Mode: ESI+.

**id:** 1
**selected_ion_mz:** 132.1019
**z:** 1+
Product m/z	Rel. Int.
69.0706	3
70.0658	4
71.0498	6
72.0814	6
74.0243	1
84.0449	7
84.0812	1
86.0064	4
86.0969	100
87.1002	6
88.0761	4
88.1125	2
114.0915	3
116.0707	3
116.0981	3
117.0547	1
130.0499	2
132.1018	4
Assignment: C6H14NO2+; most likely C6H13NO2 as [M+H]+. No structure assigned. Observed at 606 s. CE 30.
Structure candidates for C6H13NO2 [M+H]+, most likely first: Leucine, CC(C)CC(N)C(=O)O, p=31% | Isoleucine, CCC(C)C(N)C(=O)O, p=5% | not listed, p=64%
Assigned peaks: m/z 132.1018 C6H14NO2+ precursor | m/z 86.0969 C5H12N+ loss of CH2O2 | m/z 84.0449 C4H6NO+ loss of C2H8O | m/z 72.0814 C4H10N+ loss of C2H4O2 | m/z 71.0498 C4H7O+ loss of C2H7NO

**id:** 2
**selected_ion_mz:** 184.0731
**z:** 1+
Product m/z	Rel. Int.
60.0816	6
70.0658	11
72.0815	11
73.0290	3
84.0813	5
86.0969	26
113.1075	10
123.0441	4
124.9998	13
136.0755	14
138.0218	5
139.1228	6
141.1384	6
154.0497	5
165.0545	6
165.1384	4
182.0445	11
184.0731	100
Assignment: Composition C5H15NO4P+; not identified further. Likely class: Organic phosphoric acids and derivatives. Observed at 586 s. CE 30.
Assigned peaks: m/z 184.0731 C5H15NO4P+ precursor | m/z 124.9998 C2H6O4P+ loss of C3H9N | m/z 86.0969 C5H12N+ loss of H3PO4 | m/z 84.0813 C5H10N+ loss of H5O4P | m/z 72.0815 C4H10N+ loss of CH5O4P | m/z 70.0658 C4H8N+ loss of CH7O4P | m/z 60.0816 C3H10N+ loss of C2H5O4P

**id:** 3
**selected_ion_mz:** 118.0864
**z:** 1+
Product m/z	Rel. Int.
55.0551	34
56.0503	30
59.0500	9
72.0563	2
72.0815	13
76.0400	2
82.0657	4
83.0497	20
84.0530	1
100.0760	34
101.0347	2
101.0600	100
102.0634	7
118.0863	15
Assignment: Composition C5H12NO2+; not identified further. Observed at 596 s. CE 30.
Assigned peaks: m/z 118.0863 C5H12NO2+ precursor | m/z 101.0600 C5H9O2+ loss of NH3 | m/z 100.0760 C5H10NO+ loss of H2O | m/z 83.0497 C5H7O+ loss of H2O + NH3 | m/z 72.0815 C4H10N+ loss of CH2O2 | m/z 59.0500 C3H7O+ loss of C2H5NO | m/z 56.0503 C3H6N+ loss of C2H6O2 | m/z 55.0551 C4H7+ loss of CH5NO2

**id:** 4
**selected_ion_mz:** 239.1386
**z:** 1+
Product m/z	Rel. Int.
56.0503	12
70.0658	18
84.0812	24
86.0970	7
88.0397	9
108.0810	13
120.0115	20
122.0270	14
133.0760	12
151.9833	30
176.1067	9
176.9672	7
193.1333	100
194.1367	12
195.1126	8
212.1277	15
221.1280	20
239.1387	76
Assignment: Composition C12H19N2O3+; not identified further. Observed at 603 s. CE 30.
Assigned peaks: m/z 239.1387 C12H19N2O3+ precursor | m/z 221.1280 C12H17N2O2+ loss of H2O | m/z 212.1277 C11H18NO3+ loss of HCN | m/z 195.1126 C10H15N2O2+ loss of C2H4O | m/z 193.1333 C11H17N2O+ loss of CH2O2 | m/z 176.1067 C11H14NO+ loss of CH5NO2 | m/z 133.0760 C8H9N2+ loss of C4H10O3 | m/z 108.0810 C7H10N+ loss of C5H9NO3 | m/z 88.0397 C3H6NO2+ loss of C9H13NO | m/z 86.0970 C5H12N+ loss of C7H7NO3 | m/z 84.0812 C5H10N+ loss of C7H9NO3 | m/z 70.0658 C4H8N+ loss of C8H11NO3 | m/z 56.0503 C3H6N+ loss of C9H13NO3

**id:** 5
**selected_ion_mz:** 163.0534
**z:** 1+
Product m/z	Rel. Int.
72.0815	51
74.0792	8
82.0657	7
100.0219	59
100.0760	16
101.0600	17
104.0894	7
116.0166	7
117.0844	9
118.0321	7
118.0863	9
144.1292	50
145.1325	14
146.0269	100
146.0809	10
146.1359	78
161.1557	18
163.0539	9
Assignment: Composition C5H11N2O2S+; not identified further. Observed at 607 s. CE 30.
Structure candidates for C5H10N2O2S [M+H]+, most likely first: 2-amino-3-(2-iminoethylsulfanyl)propanoic acid, N=CCSCC(N)C(=O)O, p=18% | NCC1NC(C(=O)O)CS1 (in silico), p=12% | not listed, p=70%
Assigned peaks: m/z 163.0539 C5H11N2O2S+ precursor | m/z 146.0269 C5H8NO2S+ loss of NH3 | m/z 118.0321 C4H8NOS+ loss of CH3NO | m/z 116.0166 C4H6NOS+ loss of CH5NO | m/z 101.0600 C5H9O2+ loss of H2N2S | m/z 100.0760 C5H10NO+ loss of HNOS | m/z 100.0219 C4H6NS+ loss of CH5NO2 | m/z 82.0657 C5H8N+ loss of H3NO2S | m/z 72.0815 C4H10N+ loss of CHNO2S

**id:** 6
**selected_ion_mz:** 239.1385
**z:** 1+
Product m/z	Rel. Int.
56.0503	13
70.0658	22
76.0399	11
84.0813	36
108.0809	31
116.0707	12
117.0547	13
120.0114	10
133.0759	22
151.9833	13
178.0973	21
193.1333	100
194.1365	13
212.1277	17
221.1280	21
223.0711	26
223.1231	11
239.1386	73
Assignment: Composition C12H19N2O3+; not identified further. Observed at 592 s. CE 30.
Assigned peaks: m/z 239.1386 C12H19N2O3+ precursor | m/z 221.1280 C12H17N2O2+ loss of H2O | m/z 212.1277 C11H18NO3+ loss of HCN | m/z 193.1333 C11H17N2O+ loss of CH2O2 | m/z 133.0759 C8H9N2+ loss of C4H10O3 | m/z 117.0547 C5H9O3+ loss of C7H10N2 | m/z 116.0707 C5H10NO2+ loss of C7H9NO | m/z 108.0809 C7H10N+ loss of C5H9NO3 | m/z 84.0813 C5H10N+ loss of C7H9NO3 | m/z 76.0399 C2H6NO2+ loss of C10H13NO | m/z 70.0658 C4H8N+ loss of C8H11NO3 | m/z 56.0503 C3H6N+ loss of C9H13NO3

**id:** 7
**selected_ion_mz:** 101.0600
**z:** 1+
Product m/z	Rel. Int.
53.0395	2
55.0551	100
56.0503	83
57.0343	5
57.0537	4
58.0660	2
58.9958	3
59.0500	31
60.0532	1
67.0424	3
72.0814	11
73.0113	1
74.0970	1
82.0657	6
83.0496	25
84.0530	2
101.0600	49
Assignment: C5H9O2+; most likely C5H8O2 as [M+H]+. No structure assigned. Observed at 596 s. CE 30.
Structure candidates for C5H8O2 [M+H]+, most likely first: 5-valerolactone, O=C1CCCCO1, p=18% | 4-pentenoic acid, C=CCCC(=O)O, p=5% | Gamma-Valerolactone, CC1CCC(=O)O1, p=5% | Glutaraldehyde, O=CCCCC=O, p=3% | not listed, p=69%
Assigned peaks: m/z 101.0600 C5H9O2+ precursor | m/z 83.0496 C5H7O+ loss of H2O | m/z 59.0500 C3H7O+ loss of C2H2O | m/z 57.0343 C3H5O+ loss of C2H4O | m/z 55.0551 C4H7+ loss of CH2O2

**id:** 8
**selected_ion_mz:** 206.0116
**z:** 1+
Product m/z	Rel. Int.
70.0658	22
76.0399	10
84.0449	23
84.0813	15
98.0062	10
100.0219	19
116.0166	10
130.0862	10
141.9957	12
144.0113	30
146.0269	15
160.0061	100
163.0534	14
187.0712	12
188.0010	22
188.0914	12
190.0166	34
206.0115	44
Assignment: C6H8NO5S+; most likely C6H7NO5S as [M+H]+. No structure assigned. Observed at 612 s. CE 30.
Structure candidates for C6H7NO5S [M+H]+, most likely first: O=C(O)C1=NC(C(=O)O)CS(=O)C1 (in silico), p=14% | 3-oxothiomorpholine-2,5-dicarboxylic acid, O=C(O)C1CSC(C(=O)O)C(=O)N1, p=4% | not listed, p=82%
Assigned peaks: m/z 206.0115 C6H8NO5S+ precursor | m/z 188.0010 C6H6NO4S+ loss of H2O | m/z 160.0061 C5H6NO3S+ loss of CH2O2 | m/z 144.0113 C5H6NO2S+ loss of CH2O3 | m/z 141.9957 C5H4NO2S+ loss of CH2O2 + H2O | m/z 116.0166 C4H6NOS+ loss of C2H2O4 | m/z 100.0219 C4H6NS+ loss of C2H2O5 | m/z 98.0062 C4H4NS+ loss of C2H4O5 | m/z 84.0449 C4H6NO+ loss of C2H2O4S | m/z 76.0399 C2H6NO2+ loss of C4H2O3S | m/z 70.0658 C4H8N+ loss of C2O5S

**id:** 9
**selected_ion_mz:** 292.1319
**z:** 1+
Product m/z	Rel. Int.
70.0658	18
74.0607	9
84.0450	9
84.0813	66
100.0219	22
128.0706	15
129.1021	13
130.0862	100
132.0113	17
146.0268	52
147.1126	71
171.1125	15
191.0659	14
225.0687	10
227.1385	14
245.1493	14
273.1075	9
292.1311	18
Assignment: Tentative composition C11H22N3O4S+. Observed at 600 s. CE 30.
Assigned peaks: m/z 292.1311 C11H22N3O4S+ precursor | m/z 245.1493 C11H21N2O4+ loss of HNS | m/z 227.1385 C11H19N2O3+ loss of H3NOS | m/z 225.0687 C10H13N2O2S+ loss of CH9NO2 | m/z 171.1125 C8H15N2O2+ loss of C3H7NO2S | m/z 147.1126 C6H15N2O2+ loss of C5H7NO2S | m/z 146.0268 C5H8NO2S+ loss of C6H14N2O2 | m/z 132.0113 C4H6NO2S+ loss of C7H16N2O2 | m/z 130.0862 C6H12NO2+ loss of C5H10N2O2S | m/z 129.1021 C6H13N2O+ loss of C5H9NO3S | m/z 128.0706 C6H10NO2+ loss of C5H12N2O2S | m/z 100.0219 C4H6NS+ loss of C7H16N2O4 | m/z 84.0813 C5H10N+ | m/z 84.0450 C4H6NO+ | m/z 74.0607 C3H8NO+ | m/z 70.0658 C4H8N+

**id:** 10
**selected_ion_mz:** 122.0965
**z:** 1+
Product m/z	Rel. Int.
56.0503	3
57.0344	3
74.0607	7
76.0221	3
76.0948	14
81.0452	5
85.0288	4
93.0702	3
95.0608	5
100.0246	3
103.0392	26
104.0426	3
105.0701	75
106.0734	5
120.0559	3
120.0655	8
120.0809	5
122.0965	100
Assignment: Composition C8H12N+; not identified further. Observed at 599 s. CE 30.
Assigned peaks: m/z 122.0965 C8H12N+ precursor | m/z 105.0701 C8H9+ loss of NH3 | m/z 93.0702 C7H9+ loss of CH3N

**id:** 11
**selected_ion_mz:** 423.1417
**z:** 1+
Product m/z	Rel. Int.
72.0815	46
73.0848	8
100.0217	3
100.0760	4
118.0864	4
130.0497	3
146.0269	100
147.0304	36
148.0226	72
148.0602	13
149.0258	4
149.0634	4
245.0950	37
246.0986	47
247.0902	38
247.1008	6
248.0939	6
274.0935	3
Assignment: Not annotated. Observed at 589 s. CE 30.

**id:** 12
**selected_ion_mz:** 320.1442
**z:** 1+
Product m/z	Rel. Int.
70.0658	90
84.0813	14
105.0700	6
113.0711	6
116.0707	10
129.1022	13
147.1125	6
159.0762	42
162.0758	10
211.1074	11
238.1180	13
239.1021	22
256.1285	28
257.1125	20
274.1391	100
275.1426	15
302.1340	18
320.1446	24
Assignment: C12H22N3O7+; most likely C12H21N3O7 as [M+H]+. No structure assigned. Observed at 586 s. CE 30.
Assigned peaks: m/z 320.1446 C12H22N3O7+ precursor | m/z 302.1340 C12H20N3O6+ loss of H2O | m/z 274.1391 C11H20N3O5+ loss of CH2O2 | m/z 257.1125 C11H17N2O5+ loss of CH5NO2 | m/z 256.1285 C11H18N3O4+ loss of CH2O2 + H2O | m/z 239.1021 C11H15N2O4+ loss of CH7NO3 | m/z 238.1180 C11H16N3O3+ loss of CH6O4 | m/z 211.1074 C10H15N2O3+ loss of C2H7NO4 | m/z 162.0758 C6H12NO4+ loss of C6H10N2O3 | m/z 159.0762 C6H11N2O3+ loss of C6H11NO4 | m/z 147.1125 C6H15N2O2+ loss of C6H7NO5 | m/z 129.1022 C6H13N2O+ loss of C6H9NO6 | m/z 116.0707 C5H10NO2+ | m/z 113.0711 C5H9N2O+ | m/z 105.0700 C8H9+ | m/z 84.0813 C5H10N+ | m/z 70.0658 C4H8N+

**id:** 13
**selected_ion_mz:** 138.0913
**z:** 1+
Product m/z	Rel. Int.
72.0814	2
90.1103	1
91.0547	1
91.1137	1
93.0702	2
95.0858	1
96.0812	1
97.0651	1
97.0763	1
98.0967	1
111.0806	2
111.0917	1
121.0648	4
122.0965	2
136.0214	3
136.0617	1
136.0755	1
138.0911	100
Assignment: Composition C8H12NO+; not identified further. Observed at 612 s. CE 30.
Assigned peaks: m/z 138.0911 C8H12NO+ precursor | m/z 121.0648 C8H9O+ loss of NH3 | m/z 111.0806 C7H11O+ loss of HCN | m/z 97.0651 C6H9O+ loss of C2H3N | m/z 96.0812 C6H10N+ loss of C2H2O | m/z 95.0858 C7H11+ loss of HNCO | m/z 93.0702 C7H9+ loss of CH3NO | m/z 91.0547 C7H7+ loss of CH5NO | m/z 72.0814 C4H10N+ loss of C4H2O

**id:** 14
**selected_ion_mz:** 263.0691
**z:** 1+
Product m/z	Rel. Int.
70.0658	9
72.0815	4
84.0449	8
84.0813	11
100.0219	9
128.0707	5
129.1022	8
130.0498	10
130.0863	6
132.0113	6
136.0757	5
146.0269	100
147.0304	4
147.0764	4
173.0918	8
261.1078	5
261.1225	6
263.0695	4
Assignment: C9H15N2O5S+; most likely C9H14N2O5S as [M+H]+. No structure assigned. Observed at 612 s. CE 30.
Assigned peaks: m/z 263.0695 C9H15N2O5S+ precursor | m/z 173.0918 C7H13N2O3+ loss of C2H2O2S | m/z 146.0269 C5H8NO2S+ loss of C4H7NO3 | m/z 136.0757 C8H10NO+ loss of CH5NO4S | m/z 132.0113 C4H6NO2S+ loss of C5H9NO3 | m/z 130.0863 C6H12NO2+ loss of C3H3NO3S | m/z 130.0498 C5H8NO3+ loss of C4H7NO2S | m/z 129.1022 C6H13N2O+ loss of C3H2O4S | m/z 128.0707 C6H10NO2+ loss of C3H5NO3S | m/z 100.0219 C4H6NS+ loss of C5H9NO5 | m/z 84.0813 C5H10N+ loss of C4H5NO5S | m/z 84.0449 C4H6NO+ loss of C5H9NO4S | m/z 72.0815 C4H10N+ loss of C5H5NO5S | m/z 70.0658 C4H8N+ loss of C5H7NO5S

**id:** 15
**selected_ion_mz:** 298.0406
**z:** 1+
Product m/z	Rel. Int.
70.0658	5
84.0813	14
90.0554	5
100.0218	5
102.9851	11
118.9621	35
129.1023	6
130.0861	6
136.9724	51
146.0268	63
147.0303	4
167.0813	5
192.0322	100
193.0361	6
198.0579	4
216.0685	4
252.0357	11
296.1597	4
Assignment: C9H16NO6S2+; most likely C9H15NO6S2 as [M+H]+. No structure assigned. Observed at 594 s. CE 30.
Structure candidates for C9H15NO6S2 [M+H]+, most likely first: CC(NC(CSSCCC(=O)O)C(=O)O)C(=O)O (in silico), p=21% | not listed, p=79%
Assigned peaks: m/z 252.0357 C8H14NO4S2+ loss of CH2O2 | m/z 198.0579 C9H12NO2S+ loss of H4O4S | m/z 192.0322 C6H10NO4S+ loss of C3H6O2S | m/z 146.0268 C5H8NO2S+ loss of C4H8O4S | m/z 136.9724 C3H5O2S2+ loss of C6H11NO4 | m/z 130.0861 C6H12NO2+ loss of C3H4O4S2 | m/z 118.9621 C3H3OS2+ loss of C6H13NO5 | m/z 102.9851 C3H3O2S+ loss of C6H13NO4S | m/z 100.0218 C4H6NS+ loss of C5H10O6S | m/z 90.0554 C3H8NO2+ | m/z 84.0813 C5H10N+ | m/z 70.0658 C4H8N+

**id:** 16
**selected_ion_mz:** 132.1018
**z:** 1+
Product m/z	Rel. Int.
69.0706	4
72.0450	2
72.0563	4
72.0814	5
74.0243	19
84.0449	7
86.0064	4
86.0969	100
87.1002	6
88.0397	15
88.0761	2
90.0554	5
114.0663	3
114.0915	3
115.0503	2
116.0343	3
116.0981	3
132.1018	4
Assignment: C6H14NO2+; most likely C6H13NO2 as [M+H]+. No structure assigned. Observed at 584 s. CE 30.
Structure candidates for C6H13NO2 [M+H]+, most likely first: Leucine, CC(C)CC(N)C(=O)O, p=27% | Isoleucine, CCC(C)C(N)C(=O)O, p=6% | not listed, p=67%
Assigned peaks: m/z 132.1018 C6H14NO2+ precursor | m/z 90.0554 C3H8NO2+ loss of C3H6 | m/z 88.0397 C3H6NO2+ loss of C3H8 | m/z 86.0969 C5H12N+ loss of CH2O2 | m/z 84.0449 C4H6NO+ loss of C2H8O | m/z 74.0243 C2H4NO2+ loss of C4H10 | m/z 72.0814 C4H10N+ loss of C2H4O2

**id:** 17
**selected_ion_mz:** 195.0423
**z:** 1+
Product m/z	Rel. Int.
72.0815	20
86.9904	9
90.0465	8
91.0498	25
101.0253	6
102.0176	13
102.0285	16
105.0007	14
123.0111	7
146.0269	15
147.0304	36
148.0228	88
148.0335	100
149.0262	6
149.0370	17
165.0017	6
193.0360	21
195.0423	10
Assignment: No annotation. Observed at 599 s. CE 30.

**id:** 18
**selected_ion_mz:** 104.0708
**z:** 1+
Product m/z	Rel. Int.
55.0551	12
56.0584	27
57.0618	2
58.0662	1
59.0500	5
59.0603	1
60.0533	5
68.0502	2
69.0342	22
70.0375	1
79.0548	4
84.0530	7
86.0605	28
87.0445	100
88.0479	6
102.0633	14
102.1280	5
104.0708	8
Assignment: Composition C4H10NO2+; not identified further. Observed at 583 s. CE 30.
Assigned peaks: m/z 104.0708 C4H10NO2+ precursor | m/z 87.0445 C4H7O2+ loss of NH3 | m/z 86.0605 C4H8NO+ loss of H2O | m/z 69.0342 C4H5O+ loss of H2O + NH3 | m/z 59.0500 C3H7O+ loss of CH3NO

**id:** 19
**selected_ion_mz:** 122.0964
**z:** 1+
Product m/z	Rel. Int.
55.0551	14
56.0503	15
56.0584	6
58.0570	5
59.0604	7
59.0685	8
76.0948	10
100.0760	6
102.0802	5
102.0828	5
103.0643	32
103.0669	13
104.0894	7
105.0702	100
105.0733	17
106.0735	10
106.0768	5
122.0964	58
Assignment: C8H12N+; most likely C8H11N as [M+H]+. No structure assigned. Observed at 587 s. CE 30.
Structure candidates for C8H11N [M+H]+, most likely first: Phenethylamine, NCCc1ccccc1, p=17% | not listed, p=83%
Assigned peaks: m/z 122.0964 C8H12N+ precursor | m/z 105.0702 C8H9+ loss of NH3 | m/z 56.0503 C3H6N+ loss of C5H6 | m/z 55.0551 C4H7+ loss of C4H5N

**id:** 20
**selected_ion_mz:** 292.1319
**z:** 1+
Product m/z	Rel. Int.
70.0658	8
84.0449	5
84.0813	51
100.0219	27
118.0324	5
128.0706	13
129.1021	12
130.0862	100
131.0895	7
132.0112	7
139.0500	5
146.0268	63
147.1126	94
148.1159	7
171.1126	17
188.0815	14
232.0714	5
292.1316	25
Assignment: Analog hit: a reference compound | NC(CCCCNC(=O)CCC(N)C(=O)O)C(=O)O | [M+H]+ | delta +15.9772 | +S -O. Likely C11H21N3O4S, observed as [M+H]+. The formula is firmer than the structure. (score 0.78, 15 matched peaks). Observed at 612 s. CE 30.
Assigned peaks: m/z 292.1316 C11H22N3O4S+ precursor | m/z 147.1126 C6H15N2O2+ loss of C5H7NO2S | m/z 146.0268 C5H8NO2S+ loss of C6H14N2O2 | m/z 139.0500 C6H7N2O2+ loss of C5H15NO2S | m/z 130.0862 C6H12NO2+ loss of C5H10N2O2S | m/z 129.1021 C6H13N2O+ loss of C5H9NO3S | m/z 118.0324 C4H8NOS+ loss of C7H14N2O3 | m/z 100.0219 C4H6NS+ loss of C7H16N2O4 | m/z 84.0813 C5H10N+ | m/z 84.0449 C4H6NO+ | m/z 70.0658 C4H8N+

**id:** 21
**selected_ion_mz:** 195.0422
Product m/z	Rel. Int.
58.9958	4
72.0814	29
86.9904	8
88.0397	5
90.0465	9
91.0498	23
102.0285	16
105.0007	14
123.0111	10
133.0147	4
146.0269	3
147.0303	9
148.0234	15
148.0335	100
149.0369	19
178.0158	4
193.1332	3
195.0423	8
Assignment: Unassigned. Observed at 588 s. CE 30.

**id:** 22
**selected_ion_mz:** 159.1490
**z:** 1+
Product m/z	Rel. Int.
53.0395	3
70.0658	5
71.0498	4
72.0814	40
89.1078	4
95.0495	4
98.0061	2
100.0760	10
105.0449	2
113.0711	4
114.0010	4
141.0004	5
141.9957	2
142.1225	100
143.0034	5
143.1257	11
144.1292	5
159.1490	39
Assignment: C8H19N2O+; most likely C8H18N2O as [M+H]+. No structure assigned. Observed at 615 s. CE 30.
Structure candidates for C8H18N2O [M+H]+, most likely first: CCC=C(O)NCCCCN (in silico), p=12% | not listed, p=88%
Assigned peaks: m/z 159.1490 C8H19N2O+ precursor | m/z 142.1225 C8H16NO+ loss of NH3 | m/z 100.0760 C5H10NO+ loss of C3H9N | m/z 89.1078 C4H13N2+ loss of C4H6O | m/z 72.0814 C4H10N+ loss of C4H9NO | m/z 70.0658 C4H8N+ loss of C4H11NO

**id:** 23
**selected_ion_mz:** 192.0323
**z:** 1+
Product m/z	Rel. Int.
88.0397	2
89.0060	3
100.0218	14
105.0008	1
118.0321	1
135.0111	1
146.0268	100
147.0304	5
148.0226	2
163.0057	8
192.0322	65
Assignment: Composition C6H10NO4S+; not identified further. Likely class: Carboxylic acids and derivatives. Observed at 604 s. CE 30.
Assigned peaks: m/z 192.0322 C6H10NO4S+ precursor | m/z 163.0057 C5H7O4S+ loss of CH3N | m/z 146.0268 C5H8NO2S+ loss of CH2O2 | m/z 100.0218 C4H6NS+ loss of C2H4O4

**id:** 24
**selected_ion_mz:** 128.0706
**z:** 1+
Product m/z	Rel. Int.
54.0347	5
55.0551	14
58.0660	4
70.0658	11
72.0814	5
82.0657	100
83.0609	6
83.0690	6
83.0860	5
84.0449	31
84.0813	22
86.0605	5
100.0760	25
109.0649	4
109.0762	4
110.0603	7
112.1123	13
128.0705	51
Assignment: Composition C6H10NO2+; not identified further. Observed at 588 s. CE 30.
Assigned peaks: m/z 128.0705 C6H10NO2+ precursor | m/z 110.0603 C6H8NO+ loss of H2O | m/z 100.0760 C5H10NO+ loss of CO | m/z 86.0605 C4H8NO+ loss of C2H2O | m/z 84.0813 C5H10N+ loss of CO2 | m/z 84.0449 C4H6NO+ loss of C2H4O | m/z 82.0657 C5H8N+ loss of CH2O2 | m/z 72.0814 C4H10N+ loss of C2O2 | m/z 70.0658 C4H8N+ loss of C2H2O2 | m/z 55.0551 C4H7+ loss of C2H3NO2 | m/z 54.0347 C3H4N+ loss of C3H6O2

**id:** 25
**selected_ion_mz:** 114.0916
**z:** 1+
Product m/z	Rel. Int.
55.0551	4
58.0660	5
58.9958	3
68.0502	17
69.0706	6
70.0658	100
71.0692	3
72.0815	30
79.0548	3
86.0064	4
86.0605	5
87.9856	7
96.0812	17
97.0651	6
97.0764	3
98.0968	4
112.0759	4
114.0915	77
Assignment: Composition C6H12NO+; not identified further. Observed at 602 s. CE 30.
Assigned peaks: m/z 114.0915 C6H12NO+ precursor | m/z 97.0651 C6H9O+ loss of NH3 | m/z 96.0812 C6H10N+ loss of H2O | m/z 86.0605 C4H8NO+ loss of C2H4 | m/z 72.0815 C4H10N+ loss of C2H2O | m/z 70.0658 C4H8N+ loss of C2H4O | m/z 69.0706 C5H9+ loss of CH3NO | m/z 68.0502 C4H6N+ loss of C2H6O | m/z 58.0660 C3H8N+ loss of C3H4O | m/z 55.0551 C4H7+ loss of C2H5NO

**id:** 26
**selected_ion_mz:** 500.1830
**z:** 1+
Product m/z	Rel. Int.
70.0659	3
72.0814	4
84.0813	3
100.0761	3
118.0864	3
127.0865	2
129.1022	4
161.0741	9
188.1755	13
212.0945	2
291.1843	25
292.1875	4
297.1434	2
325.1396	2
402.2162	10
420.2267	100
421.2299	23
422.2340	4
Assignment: Unknown. Observed at 599 s. CE 30.

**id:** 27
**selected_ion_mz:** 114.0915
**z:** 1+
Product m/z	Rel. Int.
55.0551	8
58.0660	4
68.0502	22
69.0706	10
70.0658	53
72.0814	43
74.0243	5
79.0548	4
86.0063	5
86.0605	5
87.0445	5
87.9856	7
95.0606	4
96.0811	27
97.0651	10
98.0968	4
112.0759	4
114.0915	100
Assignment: C6H12NO+; most likely C6H11NO as [M+H]+. No structure assigned. Observed at 591 s. CE 30.
Assigned peaks: m/z 114.0915 C6H12NO+ precursor | m/z 97.0651 C6H9O+ loss of NH3 | m/z 96.0811 C6H10N+ loss of H2O | m/z 86.0605 C4H8NO+ loss of C2H4 | m/z 79.0548 C6H7+ loss of H2O + NH3 | m/z 72.0814 C4H10N+ loss of C2H2O | m/z 70.0658 C4H8N+ loss of C2H4O | m/z 69.0706 C5H9+ loss of CH3NO | m/z 68.0502 C4H6N+ loss of C2H6O | m/z 58.0660 C3H8N+ loss of C3H4O | m/z 55.0551 C4H7+ loss of C2H5NO

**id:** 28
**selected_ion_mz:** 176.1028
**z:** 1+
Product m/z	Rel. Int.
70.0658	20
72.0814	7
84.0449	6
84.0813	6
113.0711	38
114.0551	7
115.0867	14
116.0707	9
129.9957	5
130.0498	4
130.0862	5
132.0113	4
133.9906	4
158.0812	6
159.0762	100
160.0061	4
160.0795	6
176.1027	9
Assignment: Tentative: Citrulline (C6H13N3O3, [M+H]+), NC(CCCNC(N)=O)C(=O)O, or a close isomer. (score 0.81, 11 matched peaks). Observed at 595 s. CE 30.
Assigned peaks: m/z 176.1027 C6H14N3O3+ precursor | m/z 159.0762 C6H11N2O3+ loss of NH3 | m/z 116.0707 C5H10NO2+ loss of CH4N2O | m/z 115.0867 C5H11N2O+ loss of CH3NO2 | m/z 114.0551 C5H8NO2+ loss of CH6N2O | m/z 113.0711 C5H9N2O+ loss of CH5NO2 | m/z 70.0658 C4H8N+ loss of C2H6N2O3

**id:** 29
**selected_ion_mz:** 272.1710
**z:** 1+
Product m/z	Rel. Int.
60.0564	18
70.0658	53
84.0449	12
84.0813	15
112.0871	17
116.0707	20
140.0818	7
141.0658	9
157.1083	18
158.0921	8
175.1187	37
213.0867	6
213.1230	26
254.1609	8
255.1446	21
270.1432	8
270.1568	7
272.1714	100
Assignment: Formula C11H21N5O3, ion [M+H]+. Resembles Prolylarginine (C(CNC(=N)N)CC(NC(=O)C1CCCN1)C(=O)O) but not peak for peak; possibly an isomer. Observed at 605 s. CE 30.
Assigned peaks: m/z 272.1714 C11H22N5O3+ precursor | m/z 255.1446 C11H19N4O3+ loss of NH3 | m/z 254.1609 C11H20N5O2+ loss of H2O | m/z 213.1230 C10H17N2O3+ loss of CH5N3 | m/z 175.1187 C6H15N4O2+ loss of C5H7NO | m/z 158.0921 C6H12N3O2+ loss of C5H10N2O | m/z 157.1083 C6H13N4O+ loss of C5H9NO2 | m/z 141.0658 C6H9N2O2+ loss of C5H13N3O | m/z 140.0818 C6H10N3O+ loss of C5H12N2O2 | m/z 116.0707 C5H10NO2+ loss of C6H12N4O | m/z 112.0871 C5H10N3+ loss of C6H12N2O3 | m/z 84.0813 C5H10N+ loss of C6H12N4O3 | m/z 84.0449 C4H6NO+ loss of C7H16N4O2 | m/z 70.0658 C4H8N+

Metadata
Organism or sample type: Mus musculus gut microbiota
Instrument: Thermo Q Exactive Orbitrap
Sample metadata: method: HILIC positive mode; treatment: 13C-cellulose; dose: 4 g/L; material: culture medium of fecal microbiota; time: 24 h; matrix: Media
Data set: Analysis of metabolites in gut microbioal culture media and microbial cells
